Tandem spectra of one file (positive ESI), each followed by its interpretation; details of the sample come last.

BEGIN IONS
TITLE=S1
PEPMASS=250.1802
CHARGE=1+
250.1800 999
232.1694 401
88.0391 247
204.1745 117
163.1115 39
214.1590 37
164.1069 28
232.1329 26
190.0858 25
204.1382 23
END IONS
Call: Assigned ions: 232.1694 C15H22NO+, 88.0391 C3H6NO2+. C15H24NO2+; most likely C15H23NO2 as [M+H]+. No structure assigned. Confidence 0.86. RT 256 s.

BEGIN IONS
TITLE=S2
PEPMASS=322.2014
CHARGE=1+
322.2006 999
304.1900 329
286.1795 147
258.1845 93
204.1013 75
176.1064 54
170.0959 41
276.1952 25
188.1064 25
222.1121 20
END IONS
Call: Ion formula C18H28NO4+; adduct and structure open. Confidence 0.99. RT 258 s.

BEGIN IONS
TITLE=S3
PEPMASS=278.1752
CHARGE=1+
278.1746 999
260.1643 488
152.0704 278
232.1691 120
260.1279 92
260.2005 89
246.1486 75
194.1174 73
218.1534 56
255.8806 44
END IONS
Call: Fragment formulas: 260.1643 C16H22NO2+, 232.1691 C15H22NO+, 152.0704 C8H10NO2+. C16H24NO3+; most likely C16H23NO3 as [M+H]+. No structure assigned. Confidence 0.87. RT 261 s.

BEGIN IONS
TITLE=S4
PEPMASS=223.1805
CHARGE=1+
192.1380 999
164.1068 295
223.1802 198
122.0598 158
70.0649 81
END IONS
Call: C13H23N2O+; most likely C13H22N2O as [M+H]+. No structure assigned. Confidence 0.96. RT 261 s.

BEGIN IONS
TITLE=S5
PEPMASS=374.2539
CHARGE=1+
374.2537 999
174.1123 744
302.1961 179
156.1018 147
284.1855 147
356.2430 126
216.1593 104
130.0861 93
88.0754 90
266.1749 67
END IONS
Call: Assigned ions: 302.1961 C15H28NO5+, 174.1123 C8H16NO3+. C19H36NO6+; most likely C19H35NO6 as [M+H]+. No structure assigned. Confidence 0.82. RT 262 s.

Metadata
MS platform: Orbitrap Fusion Lumos
Study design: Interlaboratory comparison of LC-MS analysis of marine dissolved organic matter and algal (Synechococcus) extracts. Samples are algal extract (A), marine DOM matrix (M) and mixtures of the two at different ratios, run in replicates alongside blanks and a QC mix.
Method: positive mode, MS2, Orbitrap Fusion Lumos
Material: algal extract
Study: DOM LCMS-Interlab Study 2021 Lab5, version 2
Repository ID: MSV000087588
